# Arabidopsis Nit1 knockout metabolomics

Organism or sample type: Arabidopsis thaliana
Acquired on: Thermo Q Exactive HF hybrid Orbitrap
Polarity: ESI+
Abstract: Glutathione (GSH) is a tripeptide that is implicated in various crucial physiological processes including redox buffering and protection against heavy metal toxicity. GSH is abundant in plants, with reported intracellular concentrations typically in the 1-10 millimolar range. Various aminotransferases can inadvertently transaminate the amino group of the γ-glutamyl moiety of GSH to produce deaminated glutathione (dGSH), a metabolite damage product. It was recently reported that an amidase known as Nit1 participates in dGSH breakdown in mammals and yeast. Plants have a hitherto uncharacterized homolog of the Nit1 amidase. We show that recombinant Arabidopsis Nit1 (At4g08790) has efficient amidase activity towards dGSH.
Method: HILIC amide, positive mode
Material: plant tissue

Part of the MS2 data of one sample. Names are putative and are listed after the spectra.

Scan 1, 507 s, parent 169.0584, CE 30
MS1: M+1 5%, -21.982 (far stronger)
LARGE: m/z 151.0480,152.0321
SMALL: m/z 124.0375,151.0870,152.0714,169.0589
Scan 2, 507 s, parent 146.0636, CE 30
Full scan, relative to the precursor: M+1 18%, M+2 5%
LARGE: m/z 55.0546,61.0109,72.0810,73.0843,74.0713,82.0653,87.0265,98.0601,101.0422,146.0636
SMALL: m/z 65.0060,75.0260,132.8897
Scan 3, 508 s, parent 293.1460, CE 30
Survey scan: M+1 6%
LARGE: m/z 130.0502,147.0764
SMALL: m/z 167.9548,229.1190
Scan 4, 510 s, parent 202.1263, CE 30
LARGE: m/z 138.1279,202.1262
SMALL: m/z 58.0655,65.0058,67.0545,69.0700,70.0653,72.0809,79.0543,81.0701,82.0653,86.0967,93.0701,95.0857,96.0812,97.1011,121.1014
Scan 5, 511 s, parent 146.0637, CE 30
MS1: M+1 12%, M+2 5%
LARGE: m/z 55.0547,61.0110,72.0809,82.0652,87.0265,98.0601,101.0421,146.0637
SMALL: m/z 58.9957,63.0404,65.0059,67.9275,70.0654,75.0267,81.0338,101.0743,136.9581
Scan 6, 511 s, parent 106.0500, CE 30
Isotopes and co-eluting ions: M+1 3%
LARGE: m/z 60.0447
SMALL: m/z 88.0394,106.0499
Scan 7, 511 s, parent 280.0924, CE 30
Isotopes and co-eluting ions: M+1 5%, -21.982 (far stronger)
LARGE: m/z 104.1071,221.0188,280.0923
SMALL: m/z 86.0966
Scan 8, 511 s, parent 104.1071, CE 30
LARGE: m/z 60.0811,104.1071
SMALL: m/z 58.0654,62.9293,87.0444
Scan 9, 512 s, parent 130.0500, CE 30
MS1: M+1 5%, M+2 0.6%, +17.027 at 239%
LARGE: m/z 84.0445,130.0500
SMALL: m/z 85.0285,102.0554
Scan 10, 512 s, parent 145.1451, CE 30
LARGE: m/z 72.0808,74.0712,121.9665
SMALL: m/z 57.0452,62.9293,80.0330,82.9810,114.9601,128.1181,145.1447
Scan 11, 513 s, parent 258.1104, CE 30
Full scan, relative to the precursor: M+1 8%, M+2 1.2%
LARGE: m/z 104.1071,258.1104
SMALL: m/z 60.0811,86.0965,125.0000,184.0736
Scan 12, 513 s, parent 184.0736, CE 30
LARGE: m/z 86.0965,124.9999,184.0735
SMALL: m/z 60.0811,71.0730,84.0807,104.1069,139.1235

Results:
1 (169.0584): [M+Na]+ of C5H10N2O3: Glutamine, NC(=O)CCC(N)C(=O)O. Likely class: Carboxylic acids and derivatives. Confidence 0.94.
Ranked candidates for C5H10N2O3 [M+Na]+: Glutamine, NC(=O)CCC(N)C(=O)O, p=0.94; not listed, p=0.06
2 (146.0636): The ion is C6H12NOS+. Confidence 0.91.
3 (293.1460): The ion is C10H21N4O6+. Likely class: Carboxylic acids and derivatives.
4 (202.1263): [M+H]+ of 9-methanesulfinylnonanenitrile (C10H19NOS); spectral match. O=S(C)CCCCCCCCC#N
5 (146.0637): The ion is C6H12NOS+. Likely class: Sulfoxides. Confidence 1.00.
6 (106.0500): [M+H]+ of C3H7NO3: SERINE, NC(CO)C(=O)O. Likely class: Carboxylic acids and derivatives.
Ranked candidates for C3H7NO3 [M+H]+: SERINE, NC(CO)C(=O)O, p=0.92; not listed, p=0.08
7 (280.0924): [M+Na]+ of C8H20NO6P: Glycero-3-phosphocholine, C[N+](C)(C)CCOP(=O)([O-])OCC(O)CO. Likely class: Glycerophospholipids. Confidence 0.98.
Ranked candidates for C8H20NO6P [M+Na]+: Glycero-3-phosphocholine, C[N+](C)(C)CCOP(=O)([O-])OCC(O)CO, p=0.98; not listed, p=0.02
8 (104.1071): The ion is C5H14NO+. Likely class: Organonitrogen compounds. Possibly formed in the source.
9 (130.0500): The ion is C5H8NO3+. Possibly formed in the source.
10 (145.1451): Likely formula C6H16N4 ([M+H]+, ion C6H17N4+). Likely class: Organonitrogen compounds. Confidence 0.99.
Ranked candidates for C6H16N4 [M+H]+: N6-Methylagmatine, CNC(=N)NCCCCN, p=0.34; 1-(4-aminobutyl)-1-methylguanidine, CN(CCCCN)C(=N)N (in silico), p=0.08; not listed, p=0.58
11 (258.1104): Glycero-3-phosphocholine, C8H21NO6P, [M]+, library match (level 2). SMILES C[N+](C)(C)CCOP(=O)(O)OCC(O)CO
12 (184.0736): The ion is C5H15NO4P+.
